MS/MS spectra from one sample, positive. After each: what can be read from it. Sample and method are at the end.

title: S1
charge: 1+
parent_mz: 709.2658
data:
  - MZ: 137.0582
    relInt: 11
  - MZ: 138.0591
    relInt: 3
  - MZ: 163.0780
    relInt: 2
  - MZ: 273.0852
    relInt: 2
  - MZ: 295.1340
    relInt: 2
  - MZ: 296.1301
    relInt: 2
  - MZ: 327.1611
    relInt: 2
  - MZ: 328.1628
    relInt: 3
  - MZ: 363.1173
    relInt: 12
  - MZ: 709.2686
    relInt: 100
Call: C32H46NaO16+; most likely C32H46O16 as [M+Na]+. No structure assigned. Another ion of the same compound would help confirm this. RT 183 s.
Peak assignments: m/z 137.0582 C8H9O2+; m/z 273.0852 C17H14NaO2+; m/z 295.1340 C12H23O8+; m/z 327.1611 C13H27O9+; m/z 709.2686 C32H46NaO16+ precursor

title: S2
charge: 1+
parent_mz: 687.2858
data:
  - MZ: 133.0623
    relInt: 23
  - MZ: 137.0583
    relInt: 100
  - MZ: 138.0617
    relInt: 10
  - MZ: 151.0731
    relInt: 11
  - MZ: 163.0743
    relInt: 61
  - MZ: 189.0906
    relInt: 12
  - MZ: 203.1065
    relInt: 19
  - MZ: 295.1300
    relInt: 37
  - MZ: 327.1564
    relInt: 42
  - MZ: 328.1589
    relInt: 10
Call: Level 2: Secoisolariciresinol diglucoside | C32H46O16 | [M+H]+ | COc1cc(CC(COC2OC(CO)C(O)C(O)C2O)C(COC2OC(CO)C(O)C(O)C2O)Cc2ccc(O)c(OC)c2)ccc1O Regioisomers cannot be ruled out by MS2. RT 183 s.
Peak assignments: m/z 133.0623 C9H9O+; m/z 137.0583 C8H9O2+; m/z 151.0731 C9H11O2+; m/z 163.0743 C10H11O2+; m/z 189.0906 C12H13O2+; m/z 203.1065 C13H15O2+; m/z 295.1300 C19H19O3+; m/z 327.1564 C20H23O4+

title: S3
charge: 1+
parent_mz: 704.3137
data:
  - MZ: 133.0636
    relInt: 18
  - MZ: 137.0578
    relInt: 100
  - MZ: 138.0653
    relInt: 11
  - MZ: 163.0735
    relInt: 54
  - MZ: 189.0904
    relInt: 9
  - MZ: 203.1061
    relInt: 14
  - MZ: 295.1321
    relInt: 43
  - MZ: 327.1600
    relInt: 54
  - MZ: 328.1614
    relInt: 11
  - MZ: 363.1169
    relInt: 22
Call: The ion is C32H50NO16+. RT 184 s.
Peak assignments: m/z 133.0636 C9H9O+; m/z 137.0578 C8H9O2+; m/z 163.0735 C10H11O2+; m/z 189.0904 C12H13O2+; m/z 203.1061 C13H15O2+; m/z 295.1321 C19H19O3+

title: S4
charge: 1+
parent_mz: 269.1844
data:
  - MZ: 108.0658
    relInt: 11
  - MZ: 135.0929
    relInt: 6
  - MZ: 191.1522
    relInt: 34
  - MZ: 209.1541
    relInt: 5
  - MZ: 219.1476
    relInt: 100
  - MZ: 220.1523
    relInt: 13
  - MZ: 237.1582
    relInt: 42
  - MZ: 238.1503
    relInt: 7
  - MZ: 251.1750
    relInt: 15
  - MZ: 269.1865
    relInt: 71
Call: C14H25N2O3+; most likely C14H24N2O3 as [M+H]+. No structure assigned. RT 181 s.
Peak assignments: m/z 108.0658 C3H10NO3+; m/z 191.1522 C12H19N2+ (loss of C2H6O3); m/z 209.1541 C13H21O2+ (loss of CH4N2O); m/z 219.1476 C13H19N2O+ (loss of CH6O2); m/z 237.1582 C13H21N2O2+ (loss of CH4O); m/z 251.1750 C14H23N2O2+ (loss of H2O); m/z 269.1865 C14H25N2O3+ precursor

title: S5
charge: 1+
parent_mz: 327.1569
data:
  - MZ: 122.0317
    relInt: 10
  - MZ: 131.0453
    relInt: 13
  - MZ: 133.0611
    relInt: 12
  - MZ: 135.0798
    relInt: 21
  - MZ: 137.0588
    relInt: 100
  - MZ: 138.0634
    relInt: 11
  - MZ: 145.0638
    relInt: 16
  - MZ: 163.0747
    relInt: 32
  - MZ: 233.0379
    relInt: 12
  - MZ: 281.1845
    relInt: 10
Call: The ion is C20H23O4+. RT 183 s.
Peak assignments: m/z 135.0798 C9H11O+; m/z 137.0588 C8H9O2+; m/z 145.0638 C10H9O+; m/z 163.0747 C10H11O2+
Chance of each structure for C20H26O6 [M+H-2H2O]+: 0.30 Secoisolariciresinol, COc1cc(CC(CO)C(CO)Cc2ccc(O)c(OC)c2)ccc1O; 0.70 other

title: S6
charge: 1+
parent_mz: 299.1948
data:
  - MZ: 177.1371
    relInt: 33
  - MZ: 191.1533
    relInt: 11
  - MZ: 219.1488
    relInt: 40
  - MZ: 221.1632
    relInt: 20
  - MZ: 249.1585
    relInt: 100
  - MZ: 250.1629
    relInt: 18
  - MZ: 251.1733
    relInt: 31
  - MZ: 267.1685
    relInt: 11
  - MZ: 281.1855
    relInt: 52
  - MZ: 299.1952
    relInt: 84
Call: Best ion formula, uncertain: C15H27N2O4+. Another ion of the same compound would help confirm this. RT 174 s.
Peak assignments: m/z 177.1371 C11H17N2+; m/z 191.1533 C12H19N2+; m/z 219.1488 C13H19N2O+ (loss of C2H8O3); m/z 221.1632 C13H21N2O+ (loss of C2H6O3); m/z 249.1585 C14H21N2O2+ (loss of CH6O2); m/z 251.1733 C14H23N2O2+ (loss of CH4O2); m/z 267.1685 C14H23N2O3+ (loss of CH4O); m/z 281.1855 C15H25N2O3+ (loss of H2O); m/z 299.1952 C15H27N2O4+ precursor

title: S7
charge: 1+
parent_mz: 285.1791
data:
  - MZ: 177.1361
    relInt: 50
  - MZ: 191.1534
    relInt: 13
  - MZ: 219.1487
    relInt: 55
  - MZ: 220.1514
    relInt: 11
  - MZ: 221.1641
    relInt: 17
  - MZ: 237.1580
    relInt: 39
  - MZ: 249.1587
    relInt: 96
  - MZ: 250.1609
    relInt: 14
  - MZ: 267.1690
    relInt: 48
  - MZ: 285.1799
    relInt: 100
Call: C14H25N2O4+; most likely C14H24N2O4 as [M+H]+. No structure assigned. RT 142 s.
Peak assignments: m/z 177.1361 C11H17N2+; m/z 191.1534 C12H19N2+ (loss of C2H6O4); m/z 219.1487 C13H19N2O+ (loss of CH6O3); m/z 221.1641 C13H21N2O+ (loss of CH2O2 + H2O); m/z 237.1580 C13H21N2O2+ (loss of CH4O2); m/z 249.1587 C14H21N2O2+ (loss of 2 H2O); m/z 267.1690 C14H23N2O3+ (loss of H2O); m/z 285.1799 C14H25N2O4+ precursor
Chance of each structure for C14H24N2O4 [M+H]+: 0.16 CC(C)(C)CCc1cn2c(n1)C(O)C(O)C(O)C2CO; 0.03 CCCCCCc1cnc(C(O)C(O)C(O)CO)cn1 (in silico); 0.81 other

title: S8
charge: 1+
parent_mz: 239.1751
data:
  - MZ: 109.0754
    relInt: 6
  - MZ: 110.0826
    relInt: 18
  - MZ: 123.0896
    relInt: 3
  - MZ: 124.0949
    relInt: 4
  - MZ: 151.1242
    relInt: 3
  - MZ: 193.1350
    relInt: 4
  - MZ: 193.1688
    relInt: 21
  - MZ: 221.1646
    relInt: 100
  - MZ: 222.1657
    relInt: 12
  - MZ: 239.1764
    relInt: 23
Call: C13H23N2O2+; most likely C13H22N2O2 as [M+H]+. No structure assigned. RT 179 s.
Peak assignments: m/z 109.0754 C6H9N2+; m/z 193.1688 C12H21N2+ (loss of CH2O2); m/z 221.1646 C13H21N2O+ (loss of H2O); m/z 239.1764 C13H23N2O2+ precursor

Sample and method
Source given for the study: animalia
Acquired on: maXis
Preparation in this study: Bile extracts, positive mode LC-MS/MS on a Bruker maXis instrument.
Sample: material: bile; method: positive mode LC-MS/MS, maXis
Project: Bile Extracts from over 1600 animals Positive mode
